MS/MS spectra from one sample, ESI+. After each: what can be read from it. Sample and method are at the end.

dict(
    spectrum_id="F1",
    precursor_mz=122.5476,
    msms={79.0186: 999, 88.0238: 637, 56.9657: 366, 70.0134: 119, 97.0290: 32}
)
No annotation. It comes off at 5.4 min.

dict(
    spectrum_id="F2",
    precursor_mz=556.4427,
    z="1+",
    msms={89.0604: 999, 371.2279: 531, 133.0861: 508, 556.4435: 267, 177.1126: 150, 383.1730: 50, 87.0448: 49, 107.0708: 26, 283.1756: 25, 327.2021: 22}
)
Likely formula C28H58O9 ([M+NH4]+, ion C28H62NO9+). It comes off at 5.4 min.
Chance of each structure for C28H58O9 [M+NH4]+: 54% Octaethylene glycol monododecyl ether, CCCCCCCCCCCCOCCOCCOCCOCCOCCOCCOCCOCCO | 46% none of these

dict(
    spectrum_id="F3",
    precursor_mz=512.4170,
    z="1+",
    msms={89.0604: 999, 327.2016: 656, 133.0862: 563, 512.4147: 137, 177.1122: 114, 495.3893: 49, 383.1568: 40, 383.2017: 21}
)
Likely formula C26H54O8 ([M+NH4]+, ion C26H58NO8+). Class: Organooxygen compounds. It comes off at 5.4 min.
Chance of each structure for C26H54O8 [M+NH4]+: 30% Dodecylheptaglycol, CCCCCCCCCCCCOCCOCCOCCOCCOCCOCCOCCO | 5% CCCCCCCCCCC(C)OCCOCCOCCOCCOCCOCCOCCO (in silico) | 65% none of these

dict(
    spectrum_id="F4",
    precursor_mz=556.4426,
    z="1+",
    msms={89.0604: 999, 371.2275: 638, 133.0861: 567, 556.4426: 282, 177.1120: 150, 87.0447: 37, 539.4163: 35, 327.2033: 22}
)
Assigned ions: 371.2275 C16H35O9+, 177.1120 C8H17O4+, 133.0861 C6H13O3+, 89.0604 C4H9O2+. Likely formula C28H58O9 ([M+NH4]+, ion C28H62NO9+). It comes off at 5.5 min.
Chance of each structure for C28H58O9 [M+NH4]+: 55% Octaethylene glycol monododecyl ether, CCCCCCCCCCCCOCCOCCOCCOCCOCCOCCOCCOCCO | 45% none of these

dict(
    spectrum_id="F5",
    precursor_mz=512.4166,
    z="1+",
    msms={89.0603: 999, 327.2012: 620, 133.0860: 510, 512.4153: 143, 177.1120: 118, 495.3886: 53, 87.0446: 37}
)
Likely formula C26H54O8 ([M+NH4]+, ion C26H58NO8+). It comes off at 5.5 min.
Chance of each structure for C26H54O8 [M+NH4]+: 30% Dodecylheptaglycol, CCCCCCCCCCCCOCCOCCOCCOCCOCCOCCOCCO | 5% CCCCCCCCCCC(C)OCCOCCOCCOCCOCCOCCOCCO (in silico) | 65% none of these

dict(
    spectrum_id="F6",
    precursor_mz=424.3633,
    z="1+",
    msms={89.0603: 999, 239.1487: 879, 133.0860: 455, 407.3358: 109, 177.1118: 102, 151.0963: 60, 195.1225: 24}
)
Laureth-5, CCCCCCCCCCCCOCCOCCOCCOCCOCCO or a close isomer (C22H46O6, [M+NH4]+). It comes off at 5.5 min.
Chance of each structure for C22H46O6 [M+NH4]+: 45% Laureth-5, CCCCCCCCCCCCOCCOCCOCCOCCOCCO | 55% none of these

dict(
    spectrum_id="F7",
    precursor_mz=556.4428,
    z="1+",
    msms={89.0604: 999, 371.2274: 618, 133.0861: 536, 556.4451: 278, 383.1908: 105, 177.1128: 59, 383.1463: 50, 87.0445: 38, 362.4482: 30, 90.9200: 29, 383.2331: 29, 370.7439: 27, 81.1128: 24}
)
Likely formula C28H58O9 ([M+NH4]+, ion C28H62NO9+). Class: Organooxygen compounds. It comes off at 5.5 min.
Chance of each structure for C28H58O9 [M+NH4]+: 54% Octaethylene glycol monododecyl ether, CCCCCCCCCCCCOCCOCCOCCOCCOCCOCCOCCOCCO | 46% none of these

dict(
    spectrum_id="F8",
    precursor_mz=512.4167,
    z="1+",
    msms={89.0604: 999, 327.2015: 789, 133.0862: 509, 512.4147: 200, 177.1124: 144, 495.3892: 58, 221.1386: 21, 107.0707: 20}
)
Likely formula C26H54O8 ([M+NH4]+, ion C26H58NO8+). It comes off at 5.5 min.
Chance of each structure for C26H54O8 [M+NH4]+: 30% Dodecylheptaglycol, CCCCCCCCCCCCOCCOCCOCCOCCOCCOCCOCCO | 5% CCCCCCCCCCC(C)OCCOCCOCCOCCOCCOCCOCCO (in silico) | 65% none of these

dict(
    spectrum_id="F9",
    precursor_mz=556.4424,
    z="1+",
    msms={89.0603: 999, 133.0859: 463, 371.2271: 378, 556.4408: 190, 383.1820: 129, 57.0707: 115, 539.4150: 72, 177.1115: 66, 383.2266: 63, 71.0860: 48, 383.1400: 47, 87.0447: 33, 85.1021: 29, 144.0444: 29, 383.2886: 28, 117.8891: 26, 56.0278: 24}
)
Likely formula C28H58O9 ([M+NH4]+, ion C28H62NO9+). It comes off at 5.6 min.
Chance of each structure for C28H58O9 [M+NH4]+: 53% Octaethylene glycol monododecyl ether, CCCCCCCCCCCCOCCOCCOCCOCCOCCOCCOCCOCCO | 47% none of these

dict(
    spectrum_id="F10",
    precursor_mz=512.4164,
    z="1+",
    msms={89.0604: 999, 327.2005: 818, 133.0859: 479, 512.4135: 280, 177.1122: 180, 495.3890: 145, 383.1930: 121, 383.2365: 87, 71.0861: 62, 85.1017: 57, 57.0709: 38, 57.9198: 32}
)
Likely formula C26H54O8 ([M+NH4]+, ion C26H58NO8+). It comes off at 5.7 min.
Chance of each structure for C26H54O8 [M+NH4]+: 30% Dodecylheptaglycol, CCCCCCCCCCCCOCCOCCOCCOCCOCCOCCOCCO | 5% CCCCCCCCCCC(C)OCCOCCOCCOCCOCCOCCOCCO (in silico) | 65% none of these

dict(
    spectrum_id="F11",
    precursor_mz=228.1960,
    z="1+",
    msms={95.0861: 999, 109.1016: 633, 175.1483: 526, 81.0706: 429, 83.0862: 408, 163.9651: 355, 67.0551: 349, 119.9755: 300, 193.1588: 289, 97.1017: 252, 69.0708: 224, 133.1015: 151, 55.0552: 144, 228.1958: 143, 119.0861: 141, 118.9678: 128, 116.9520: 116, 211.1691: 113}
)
The ion is C13H26NO2+. Class: Fatty Acyls. It comes off at 5.7 min.

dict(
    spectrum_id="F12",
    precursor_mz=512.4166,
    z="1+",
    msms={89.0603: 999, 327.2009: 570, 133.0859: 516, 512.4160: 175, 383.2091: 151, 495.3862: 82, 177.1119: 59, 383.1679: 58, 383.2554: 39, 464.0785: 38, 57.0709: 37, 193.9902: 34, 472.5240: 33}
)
Likely formula C26H54O8 ([M+NH4]+, ion C26H58NO8+). It comes off at 5.7 min.
Chance of each structure for C26H54O8 [M+NH4]+: 30% Dodecylheptaglycol, CCCCCCCCCCCCOCCOCCOCCOCCOCCOCCOCCO | 5% CCCCCCCCCCC(C)OCCOCCOCCOCCOCCOCCOCCO (in silico) | 65% none of these

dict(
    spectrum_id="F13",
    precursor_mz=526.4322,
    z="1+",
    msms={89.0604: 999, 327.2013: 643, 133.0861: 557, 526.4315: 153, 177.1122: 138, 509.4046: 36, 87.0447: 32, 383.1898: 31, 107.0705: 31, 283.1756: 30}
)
Likely formula C27H56O8 ([M+NH4]+, ion C27H60NO8+). It comes off at 5.8 min.
Chance of each structure for C27H56O8 [M+NH4]+: 19% CCCCCCCCCCCCCOCCOCCOCCOCCOCCOCCOCCO | 10% CCCCCCCCCCCC(C)OCCOCCOCCOCCOCCOCCOCCO (in silico) | 71% none of these

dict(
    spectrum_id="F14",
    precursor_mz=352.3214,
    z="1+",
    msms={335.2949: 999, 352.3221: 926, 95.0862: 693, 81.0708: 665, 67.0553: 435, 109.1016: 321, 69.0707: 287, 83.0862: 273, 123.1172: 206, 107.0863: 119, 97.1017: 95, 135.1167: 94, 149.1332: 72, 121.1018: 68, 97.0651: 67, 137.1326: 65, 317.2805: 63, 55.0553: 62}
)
The ion is C22H42NO2+. It comes off at 5.8 min.

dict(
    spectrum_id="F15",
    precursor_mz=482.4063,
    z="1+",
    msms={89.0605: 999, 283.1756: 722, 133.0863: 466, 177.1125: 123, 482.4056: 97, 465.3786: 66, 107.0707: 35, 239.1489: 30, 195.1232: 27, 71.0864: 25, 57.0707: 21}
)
Peaks explained: 465.3786 C25H53O7+, 283.1756 C12H27O7+. Likely formula C25H52O7 ([M+NH4]+, ion C25H56NO7+). It comes off at 5.8 min.
Chance of each structure for C25H52O7 [M+NH4]+: 28% CCCCCCCCCCCCCOCCOCCOCCOCCOCCOCCO | 6% CCCCCCCCCCCC(C)OCCOCCOCCOCCOCCOCCO (in silico) | 66% none of these

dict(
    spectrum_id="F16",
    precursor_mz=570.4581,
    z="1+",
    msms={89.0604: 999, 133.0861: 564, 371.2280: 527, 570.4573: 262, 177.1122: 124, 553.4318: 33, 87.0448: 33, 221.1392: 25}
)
Likely formula C29H60O9 ([M+NH4]+, ion C29H64NO9+). It comes off at 5.8 min.
Chance of each structure for C29H60O9 [M+NH4]+: 26% CCCCCCCCCCCC(C)OCCOCCOCCOCCOCCOCCOCCOCCO | 14% CCCCCCCCCCCCCOCCOCCOCCOCCOCCOCCOCCOCCO | 4% CCCCCCCCCCC(CC)OCCOCCOCCOCCOCCOCCOCCOCCO (in silico) | 3% CCCCCCC(CCCCCC)OCCOCCOCCOCCOCCOCCOCCOCCO (in silico) | 53% none of these

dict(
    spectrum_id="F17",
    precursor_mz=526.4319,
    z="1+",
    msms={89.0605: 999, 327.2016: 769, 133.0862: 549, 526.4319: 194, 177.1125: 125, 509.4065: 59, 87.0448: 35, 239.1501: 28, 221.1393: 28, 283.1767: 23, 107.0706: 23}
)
Fragment formulas: 509.4065 C27H57O8+, 327.2016 C14H31O8+. Likely formula C27H56O8 ([M+NH4]+, ion C27H60NO8+). Class: Organooxygen compounds. It comes off at 5.8 min.
Chance of each structure for C27H56O8 [M+NH4]+: 19% CCCCCCCCCCCCCOCCOCCOCCOCCOCCOCCOCCO | 10% CCCCCCCCCCCC(C)OCCOCCOCCOCCOCCOCCOCCO (in silico) | 71% none of these

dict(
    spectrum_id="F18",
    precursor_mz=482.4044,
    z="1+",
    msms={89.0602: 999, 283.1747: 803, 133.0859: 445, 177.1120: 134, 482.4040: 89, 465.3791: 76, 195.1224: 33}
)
Likely formula C25H52O7 ([M+NH4]+, ion C25H56NO7+). Class: Organooxygen compounds. It comes off at 5.8 min.
Chance of each structure for C25H52O7 [M+NH4]+: 28% CCCCCCCCCCCCCOCCOCCOCCOCCOCCOCCO | 6% CCCCCCCCCCCC(C)OCCOCCOCCOCCOCCOCCO (in silico) | 66% none of these

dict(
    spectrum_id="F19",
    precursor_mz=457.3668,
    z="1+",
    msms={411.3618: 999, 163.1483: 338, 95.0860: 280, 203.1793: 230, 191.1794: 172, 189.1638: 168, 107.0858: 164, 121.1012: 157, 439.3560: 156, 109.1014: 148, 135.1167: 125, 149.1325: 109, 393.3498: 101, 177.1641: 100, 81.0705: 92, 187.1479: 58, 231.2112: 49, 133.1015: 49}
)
Fragment formulas: 411.3618 C29H47O+, 163.1483 C12H19+, 95.0860 C7H11+. Likely formula C30H48O3 ([M+H]+, ion C30H49O3+). Class: Prenol lipids. It comes off at 5.8 min.
Chance of each structure for C30H48O3 [M+H]+: 30% Oleanolic acid, CC1(C)CCC2(C(=O)O)CCC3(C)C(=CCC4C5(C)CCC(O)C(C)(C)C5CCC43C)C2C1 | 15% Ursolic acid, CC1CCC2(C(=O)O)CCC3(C)C(=CCC4C5(C)CCC(O)C(C)(C)C5CCC43C)C2C1C | 8% CC(C)=C1CCC2(C(=O)O)CCC3(C)C(CCC4C5(C)CCC(O)C(C)(C)C5CCC43C)C12 | 4% 28-oxoallobetulin, CC1(C)CCC23CCC4(C)C(CCC5C6(C)CCC(O)C(C)(C)C6CCC54C)C2C1OC3=O | 3% Maprounic acid, CC1(C)CCC2(C(=O)O)CC=C3C(C)(CCC4C3(C)CCC3C(C)(C)C(O)CCC43C)C2C1 | 40% none of these

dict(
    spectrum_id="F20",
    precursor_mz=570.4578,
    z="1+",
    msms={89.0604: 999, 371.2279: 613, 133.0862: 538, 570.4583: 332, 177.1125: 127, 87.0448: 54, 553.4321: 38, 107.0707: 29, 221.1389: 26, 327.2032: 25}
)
Assigned ions: 371.2279 C16H35O9+, 177.1125 C8H17O4+, 133.0862 C6H13O3+, 89.0604 C4H9O2+. Likely formula C29H60O9 ([M+NH4]+, ion C29H64NO9+). Class: Organooxygen compounds. It comes off at 5.9 min.
Chance of each structure for C29H60O9 [M+NH4]+: 26% CCCCCCCCCCCC(C)OCCOCCOCCOCCOCCOCCOCCOCCO | 14% CCCCCCCCCCCCCOCCOCCOCCOCCOCCOCCOCCOCCO | 4% CCCCCCCCCCC(CC)OCCOCCOCCOCCOCCOCCOCCOCCO (in silico) | 3% CCCCCCC(CCCCCC)OCCOCCOCCOCCOCCOCCOCCOCCO (in silico) | 53% none of these

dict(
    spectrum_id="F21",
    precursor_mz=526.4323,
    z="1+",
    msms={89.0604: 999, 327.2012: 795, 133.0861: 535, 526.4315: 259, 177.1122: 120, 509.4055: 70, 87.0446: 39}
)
Likely formula C27H56O8 ([M+NH4]+, ion C27H60NO8+). It comes off at 5.9 min.
Chance of each structure for C27H56O8 [M+NH4]+: 19% CCCCCCCCCCCCCOCCOCCOCCOCCOCCOCCOCCO | 10% CCCCCCCCCCCC(C)OCCOCCOCCOCCOCCOCCOCCO (in silico) | 71% none of these

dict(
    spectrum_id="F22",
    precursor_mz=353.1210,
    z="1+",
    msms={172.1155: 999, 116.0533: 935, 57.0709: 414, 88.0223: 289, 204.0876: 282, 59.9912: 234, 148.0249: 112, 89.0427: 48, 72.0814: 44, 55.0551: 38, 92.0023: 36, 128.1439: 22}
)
Unknown. It comes off at 5.9 min.

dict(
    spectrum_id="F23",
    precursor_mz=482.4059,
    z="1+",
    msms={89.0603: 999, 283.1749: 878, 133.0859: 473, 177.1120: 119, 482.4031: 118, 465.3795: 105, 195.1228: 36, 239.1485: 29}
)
Fragments: 465.3795 C25H53O7+, 283.1749 C12H27O7+. Likely formula C25H52O7 ([M+NH4]+, ion C25H56NO7+). It comes off at 5.9 min.
Chance of each structure for C25H52O7 [M+NH4]+: 28% CCCCCCCCCCCCCOCCOCCOCCOCCOCCOCCO | 6% CCCCCCCCCCCC(C)OCCOCCOCCOCCOCCOCCO (in silico) | 66% none of these

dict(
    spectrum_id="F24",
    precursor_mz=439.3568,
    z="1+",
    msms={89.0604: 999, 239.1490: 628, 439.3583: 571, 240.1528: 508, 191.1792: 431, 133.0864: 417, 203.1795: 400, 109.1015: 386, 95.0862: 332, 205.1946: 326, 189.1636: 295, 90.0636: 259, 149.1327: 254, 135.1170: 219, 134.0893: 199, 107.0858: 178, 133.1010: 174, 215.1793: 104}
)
Fragment formulas: 205.1946 C15H25+, 203.1795 C15H23+, 191.1792 C14H23+, 189.1636 C14H21+, 109.1015 C8H13+, 95.0862 C7H11+. The ion is C30H47O2+. It comes off at 5.9 min.

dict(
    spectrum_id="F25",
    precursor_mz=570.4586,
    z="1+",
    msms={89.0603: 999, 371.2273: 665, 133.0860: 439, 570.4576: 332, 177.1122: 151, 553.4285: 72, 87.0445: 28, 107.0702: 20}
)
Peaks explained: 371.2273 C16H35O9+, 133.0860 C6H13O3+, 89.0603 C4H9O2+. Likely formula C29H60O9 ([M+NH4]+, ion C29H64NO9+). It comes off at 5.9 min.
Chance of each structure for C29H60O9 [M+NH4]+: 26% CCCCCCCCCCCC(C)OCCOCCOCCOCCOCCOCCOCCOCCO | 14% CCCCCCCCCCCCCOCCOCCOCCOCCOCCOCCOCCOCCO | 4% CCCCCCCCCCC(CC)OCCOCCOCCOCCOCCOCCOCCOCCO (in silico) | 3% CCCCCCC(CCCCCC)OCCOCCOCCOCCOCCOCCOCCOCCO (in silico) | 53% none of these

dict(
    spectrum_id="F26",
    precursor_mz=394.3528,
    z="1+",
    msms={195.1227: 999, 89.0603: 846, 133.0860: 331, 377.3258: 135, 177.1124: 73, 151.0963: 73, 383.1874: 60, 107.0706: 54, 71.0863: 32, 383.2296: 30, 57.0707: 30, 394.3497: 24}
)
Likely formula C21H44O5 ([M+NH4]+, ion C21H48NO5+). It comes off at 5.9 min.
Chance of each structure for C21H44O5 [M+NH4]+: 30% 2-[2-[2-(2-tridecoxyethoxy)ethoxy]ethoxy]ethanol, CCCCCCCCCCCCCOCCOCCOCCOCCO | 5% 2-[2-[2-[2-(11-methyldodecoxy)ethoxy]ethoxy]ethoxy]ethanol, CC(C)CCCCCCCCCCOCCOCCOCCOCCO | 65% none of these

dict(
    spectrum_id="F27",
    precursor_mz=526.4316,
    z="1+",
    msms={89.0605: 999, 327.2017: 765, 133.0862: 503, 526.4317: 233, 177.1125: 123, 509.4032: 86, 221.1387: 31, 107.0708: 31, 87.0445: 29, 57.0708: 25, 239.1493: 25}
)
Main product ions: 509.4032 C27H57O8+, 327.2017 C14H31O8+. Likely formula C27H56O8 ([M+NH4]+, ion C27H60NO8+). It comes off at 5.9 min.
Chance of each structure for C27H56O8 [M+NH4]+: 19% CCCCCCCCCCCCCOCCOCCOCCOCCOCCOCCOCCO | 10% CCCCCCCCCCCC(C)OCCOCCOCCOCCOCCOCCOCCO (in silico) | 71% none of these

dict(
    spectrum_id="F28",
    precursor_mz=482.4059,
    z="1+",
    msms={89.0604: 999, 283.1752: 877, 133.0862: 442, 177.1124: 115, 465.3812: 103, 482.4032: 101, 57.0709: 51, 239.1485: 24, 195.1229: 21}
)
Likely formula C25H52O7 ([M+NH4]+, ion C25H56NO7+). Class: Organooxygen compounds. It comes off at 5.9 min.
Chance of each structure for C25H52O7 [M+NH4]+: 28% CCCCCCCCCCCCCOCCOCCOCCOCCOCCOCCO | 6% CCCCCCCCCCCC(C)OCCOCCOCCOCCOCCOCCO (in silico) | 66% none of these

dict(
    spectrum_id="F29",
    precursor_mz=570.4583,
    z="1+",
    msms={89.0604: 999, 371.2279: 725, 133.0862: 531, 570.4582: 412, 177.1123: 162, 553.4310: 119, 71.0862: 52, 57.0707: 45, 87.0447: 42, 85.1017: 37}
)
Likely formula C29H60O9 ([M+NH4]+, ion C29H64NO9+). It comes off at 5.9 min.
Chance of each structure for C29H60O9 [M+NH4]+: 26% CCCCCCCCCCCC(C)OCCOCCOCCOCCOCCOCCOCCOCCO | 14% CCCCCCCCCCCCCOCCOCCOCCOCCOCCOCCOCCOCCO | 4% CCCCCCCCCCC(CC)OCCOCCOCCOCCOCCOCCOCCOCCO (in silico) | 3% CCCCCCC(CCCCCC)OCCOCCOCCOCCOCCOCCOCCOCCO (in silico) | 53% none of these

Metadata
Sample origin: Balakata baccata
Instrument: Q Exactive
Sample: material: leaves; extract: ethyl acetate (100%); method: Q Exactive, reverse phase C18, ESI positive
Title: sdiv ecometabolomics toydataset
